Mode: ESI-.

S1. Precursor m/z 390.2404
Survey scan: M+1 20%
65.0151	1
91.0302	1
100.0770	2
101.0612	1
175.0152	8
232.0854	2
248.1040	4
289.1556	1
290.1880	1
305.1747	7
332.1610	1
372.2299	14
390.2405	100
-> C21H32N3O4-; most likely C21H33N3O4 as [M-H]-. No structure assigned. Eluted at 0.8 min. Collision energy 77.
Ranked candidates for C21H33N3O4 [M-H]-: CC(C)(C)C(=O)Nc1cc(NC(=O)C(C)(C)C)c(O)c(NC(=O)C(C)(C)C)c1 (in silico): 0.14; CC(C)(C)NC(=O)c1cc(NC(=O)C(C)(C)C)c(O)c(NC(=O)C(C)(C)C)c1: 0.06; CC(C)(C)NC(=O)c1cc(NC(=O)C(C)(C)C)cc(NC(=O)C(C)(C)C)c1O: 0.03; none of these: 0.77
Peaks: 390.2405 = C21H32N3O4- precursor; 372.2299 = C21H30N3O3- (H2O lost); 332.1610 = C17H22N3O4- (C4H10 lost); 305.1747 = C16H23N3O3-•; 290.1880 = C16H24N3O2-; 289.1556 = C16H21N2O3-; 248.1040 = C12H14N3O3-; 232.0854 = C12H12N2O3-•; 101.0612 = C5H9O2-; 100.0770 = C5H10NO-; 91.0302 = C5H3N2-; 65.0151 = C3HN2-

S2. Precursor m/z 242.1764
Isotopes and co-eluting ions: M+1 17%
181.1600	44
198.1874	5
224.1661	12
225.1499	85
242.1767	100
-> C13H24NO3-; most likely C13H25NO3 as [M-H]-. No structure assigned. Class: Fatty Acyls. Eluted at 0.8 min. Collision energy 77.
Ranked candidates for C13H25NO3 [M-H]-: 13-amino-13-oxotridecanoic acid, NC(=O)CCCCCCCCCCCC(=O)O (in silico): 0.17; none of these: 0.83
Peaks: 242.1767 = C13H24NO3- precursor; 225.1499 = C13H21O3- (NH3 lost); 224.1661 = C13H22NO2- (H2O lost); 198.1874 = C12H24NO- (CO2 lost); 181.1600 = C12H21O- (CH3NO2 lost)

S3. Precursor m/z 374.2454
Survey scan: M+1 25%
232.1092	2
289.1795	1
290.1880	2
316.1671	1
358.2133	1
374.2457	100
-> The ion is C21H32N3O3-. Class: Benzene and substituted derivatives. Eluted at 0.8 min. Collision energy 77.
Peaks: 374.2457 = C21H32N3O3- precursor; 358.2133 = C20H28N3O3- (CH4 lost); 316.1671 = C17H22N3O3- (C4H10 lost); 290.1880 = C16H24N3O2- (C5H8O lost); 289.1795 = C16H23N3O2-•; 232.1092 = C12H14N3O2-

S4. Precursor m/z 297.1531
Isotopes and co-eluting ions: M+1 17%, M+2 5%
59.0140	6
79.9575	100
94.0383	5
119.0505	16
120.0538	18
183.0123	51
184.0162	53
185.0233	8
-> C16H25O3S-; most likely C16H26O3S as [M-H]-. No structure assigned. Class: Benzene and substituted derivatives. Eluted at 0.8 min. Collision energy 77.
Ranked candidates for C16H26O3S [M-H]-: 4-decan-3-ylbenzenesulfonic acid, CCCCCCCC(CC)c1ccc(S(=O)(=O)O)cc1: 0.25; 4-decan-5-ylbenzenesulfonic acid, CCCCCC(CCCC)c1ccc(S(=O)(=O)O)cc1: 0.13; C10-LAS, CCCCCCC(CCC)c1ccc(S(=O)(=O)O)cc1: 0.10; 4-decan-2-ylbenzenesulfonic acid, CCCCCCCCC(C)c1ccc(S(=O)(=O)O)cc1: 0.09; none of these: 0.43
Peaks: 183.0123 = C8H7O3S-; 119.0505 = C8H7O-; 59.0140 = C2H3O2-

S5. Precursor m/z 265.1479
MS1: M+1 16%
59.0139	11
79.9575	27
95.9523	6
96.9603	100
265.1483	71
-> Dodecyl sulfate, CCCCCCCCCCCCOS(=O)(=O)O or a close isomer (C12H26O4S, [M-H]-). Class: Organic sulfuric acids and derivatives. Eluted at 0.8 min. Collision energy 77.
Ranked candidates for C12H26O4S [M-H]-: Dodecyl sulfate, CCCCCCCCCCCCOS(=O)(=O)O: 0.91; none of these: 0.09
Peaks: 265.1483 = C12H25O4S- precursor; 96.9603 = HO4S-; 59.0139 = C2H3O2-

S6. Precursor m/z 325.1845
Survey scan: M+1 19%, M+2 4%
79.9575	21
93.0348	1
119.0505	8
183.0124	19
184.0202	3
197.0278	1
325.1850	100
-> C18H29O3S-; most likely C18H30O3S as [M-H]-. No structure assigned. Class: Benzene and substituted derivatives. Eluted at 0.8 min. Collision energy 77.
Ranked candidates for C18H30O3S [M-H]-: 4-dodecan-3-ylbenzenesulfonic acid, CCCCCCCCCC(CC)c1ccc(S(=O)(=O)O)cc1: 0.14; 2-dodecan-3-ylbenzenesulfonic acid, CCCCCCCCCC(CC)c1ccccc1S(=O)(=O)O: 0.05; 4-dodecan-2-ylbenzenesulfonic acid, CCCCCCCCCCC(C)c1ccc(S(=O)(=O)O)cc1: 0.05; none of these: 0.76
Peaks: 325.1850 = C18H29O3S- precursor; 197.0278 = C9H9O3S-; 184.0202 = C8H8O3S-•; 183.0124 = C8H7O3S-; 119.0505 = C8H7O-; 93.0348 = C6H5O-

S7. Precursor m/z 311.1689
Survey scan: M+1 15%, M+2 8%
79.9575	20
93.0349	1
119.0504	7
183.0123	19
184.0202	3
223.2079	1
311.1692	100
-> C17H27O3S-; most likely C17H28O3S as [M-H]-. No structure assigned. Class: Benzene and substituted derivatives. Eluted at 0.8 min. Collision energy 77.
Ranked candidates for C17H28O3S [M-H]-: 4-undecan-3-ylbenzenesulfonic acid, CCCCCCCCC(CC)c1ccc(S(=O)(=O)O)cc1: 0.14; 4-undecan-2-ylbenzenesulfonic acid, CCCCCCCCCC(C)c1ccc(S(=O)(=O)O)cc1: 0.08; none of these: 0.78
Peaks: 311.1692 = C17H27O3S- precursor; 223.2079 = C15H27O- (C2O2S lost); 184.0202 = C8H8O3S-•; 183.0123 = C8H7O3S-; 119.0504 = C8H7O-; 93.0349 = C6H5O-

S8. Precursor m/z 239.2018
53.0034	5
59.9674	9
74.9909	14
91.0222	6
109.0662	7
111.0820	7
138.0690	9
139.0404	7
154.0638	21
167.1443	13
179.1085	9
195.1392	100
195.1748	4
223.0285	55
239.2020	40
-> The ion is C15H27O2-. Eluted at 0.9 min. Collision energy 77.
Peaks: 239.2020 = C15H27O2- precursor; 195.1748 = C13H23O- (C2H4O lost); 195.1392 = C12H19O2- (C3H8 lost); 167.1443 = C11H19O- (C4H8O lost); 111.0820 = C7H11O-; 109.0662 = C7H9O-; 53.0034 = C3HO-

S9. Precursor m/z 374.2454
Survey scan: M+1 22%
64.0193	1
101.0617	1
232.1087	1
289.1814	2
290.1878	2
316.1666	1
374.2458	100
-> The ion is C21H32N3O3-. Class: Benzene and substituted derivatives. Eluted at 0.9 min. Collision energy 77.
Peaks: 374.2458 = C21H32N3O3- precursor; 316.1666 = C17H22N3O3- (C4H10 lost); 290.1878 = C16H24N3O2- (C5H8O lost); 289.1814 = C18H25O3- (C3H7N3 lost); 232.1087 = C12H14N3O2-; 101.0617 = C5H9O2-; 64.0193 = C4H2N-

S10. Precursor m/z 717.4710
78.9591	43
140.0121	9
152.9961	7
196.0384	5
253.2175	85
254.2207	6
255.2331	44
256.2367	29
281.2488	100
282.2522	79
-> C38H70O10P-; most likely C38H71O10P as [M-H]-. No structure assigned. Class: Glycerophospholipids. Eluted at 0.9 min. Collision energy 77.
Peaks: 281.2488 = C18H33O2-; 255.2331 = C16H31O2-; 253.2175 = C16H29O2-; 152.9961 = C3H6O5P-; 78.9591 = O3P-

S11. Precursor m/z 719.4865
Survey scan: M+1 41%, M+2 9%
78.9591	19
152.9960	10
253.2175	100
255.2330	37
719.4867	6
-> Lipid: PG 16:0_16:1 (C38H73O10P, [M-H]-). Eluted at 0.9 min. Collision energy 77.
Peaks: 719.4867 = C38H72O10P- precursor; 255.2330 = C16H31O2-; 253.2175 = C16H29O2-; 152.9960 = C3H6O5P-; 78.9591 = O3P-

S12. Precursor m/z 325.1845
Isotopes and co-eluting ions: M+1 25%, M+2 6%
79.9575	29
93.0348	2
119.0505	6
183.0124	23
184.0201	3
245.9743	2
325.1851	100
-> C18H29O3S-; most likely C18H30O3S as [M-H]-. No structure assigned. Eluted at 0.9 min. Collision energy 77.
Ranked candidates for C18H30O3S [M-H]-: 4-dodecan-3-ylbenzenesulfonic acid, CCCCCCCCCC(CC)c1ccc(S(=O)(=O)O)cc1: 0.14; 2-dodecan-3-ylbenzenesulfonic acid, CCCCCCCCCC(CC)c1ccccc1S(=O)(=O)O: 0.05; 4-dodecan-2-ylbenzenesulfonic acid, CCCCCCCCCCC(C)c1ccc(S(=O)(=O)O)cc1: 0.05; none of these: 0.76
Peaks: 325.1851 = C18H29O3S- precursor; 183.0124 = C8H7O3S-; 119.0505 = C8H7O-; 93.0348 = C6H5O-

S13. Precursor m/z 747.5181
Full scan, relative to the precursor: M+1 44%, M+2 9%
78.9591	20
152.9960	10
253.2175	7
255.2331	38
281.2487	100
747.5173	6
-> [M-H]- of PG 16:0_18:1, C40H77O10P (rule-based lipid annotation). Eluted at 0.9 min. Collision energy 77.
Peaks: 747.5173 = C40H76O10P- precursor; 281.2487 = C18H33O2-; 255.2331 = C16H31O2-; 253.2175 = C16H29O2-; 152.9960 = C3H6O5P-; 78.9591 = O3P-

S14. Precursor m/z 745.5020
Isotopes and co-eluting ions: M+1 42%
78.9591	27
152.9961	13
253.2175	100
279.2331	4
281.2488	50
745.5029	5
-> Lipid: PG 16:1_18:1 (C40H75O10P, [M-H]-). Double-bond positions are not determined. Eluted at 0.9 min. Collision energy 77.
Peaks: 745.5029 = C40H74O10P- precursor; 281.2488 = C18H33O2-; 279.2331 = C18H31O2-; 253.2175 = C16H29O2-; 152.9961 = C3H6O5P-; 78.9591 = O3P-

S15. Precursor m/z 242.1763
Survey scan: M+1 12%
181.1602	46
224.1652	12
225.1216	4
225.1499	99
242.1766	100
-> C13H24NO3-; most likely C13H25NO3 as [M-H]-. No structure assigned. Class: Fatty Acyls. Eluted at 0.9 min. Collision energy 77.
Ranked candidates for C13H25NO3 [M-H]-: 13-amino-13-oxotridecanoic acid, NC(=O)CCCCCCCCCCCC(=O)O (in silico): 0.17; none of these: 0.83
Peaks: 242.1766 = C13H24NO3- precursor; 225.1499 = C13H21O3- (NH3 lost); 224.1652 = C13H22NO2- (H2O lost); 181.1602 = C12H21O- (CH3NO2 lost)

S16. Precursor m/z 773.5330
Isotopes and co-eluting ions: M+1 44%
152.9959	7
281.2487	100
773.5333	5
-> [M-H]- of PG 18:1_18:1, C42H79O10P (rule-based lipid annotation). Double-bond positions are not determined. Eluted at 0.9 min. Collision energy 77.
Peaks: 773.5333 = C42H78O10P- precursor; 281.2487 = C18H33O2-; 152.9959 = C3H6O5P-

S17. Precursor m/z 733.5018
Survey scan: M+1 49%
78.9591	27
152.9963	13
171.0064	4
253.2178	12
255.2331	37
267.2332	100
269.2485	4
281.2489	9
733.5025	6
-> Lipid: PG 16:0_17:1 (C39H75O10P, [M-H]-). Eluted at 0.9 min. Collision energy 77.
Peaks: 733.5025 = C39H74O10P- precursor; 281.2489 = C18H33O2-; 269.2485 = C17H33O2-; 267.2332 = C17H31O2-; 255.2331 = C16H31O2-; 253.2178 = C16H29O2-; 171.0064 = C3H8O6P-; 152.9963 = C3H6O5P-; 78.9591 = O3P-

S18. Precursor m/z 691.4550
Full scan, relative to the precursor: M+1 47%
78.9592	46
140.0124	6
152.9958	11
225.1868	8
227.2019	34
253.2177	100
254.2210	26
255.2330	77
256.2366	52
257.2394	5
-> PG 14:0_16:1, C36H69O10P, [M-H]-; phosphatidylglycerol (or its isomer BMP) by its class-specific fragments. Eluted at 0.9 min. Collision energy 77.
Peaks: 255.2330 = C16H31O2-; 253.2177 = C16H29O2-; 227.2019 = C14H27O2-; 225.1868 = C14H25O2-; 152.9958 = C3H6O5P-; 78.9592 = O3P-

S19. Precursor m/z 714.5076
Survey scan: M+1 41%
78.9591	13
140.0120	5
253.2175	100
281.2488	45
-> [M-H]- of PE 16:1_18:1, C39H74NO8P (rule-based lipid annotation). Eluted at 0.9 min. Collision energy 77.
Peaks: 281.2488 = C18H33O2-; 253.2175 = C16H29O2-; 140.0120 = C2H7NO4P-; 78.9591 = O3P-

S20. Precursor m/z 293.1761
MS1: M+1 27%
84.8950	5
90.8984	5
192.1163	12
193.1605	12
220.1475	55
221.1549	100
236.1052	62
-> Formula only (level 4): ion C17H25O4-; adduct uncertain. Eluted at 0.9 min. Collision energy 77.
Peaks: 236.1052 = C13H16O4-•; 221.1549 = C14H21O2- (C3H4O2 lost); 220.1475 = C14H20O2-•; 193.1605 = C13H21O-; 192.1163 = C12H16O2-•

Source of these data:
Source: Escherichia coli
Mass spectrometer: Thermo Orbitrap Exploris 240
Material: bacterial cell pellet
Strain: clinical isolate
Dose: 4x MIC
Time: 2 h
Study: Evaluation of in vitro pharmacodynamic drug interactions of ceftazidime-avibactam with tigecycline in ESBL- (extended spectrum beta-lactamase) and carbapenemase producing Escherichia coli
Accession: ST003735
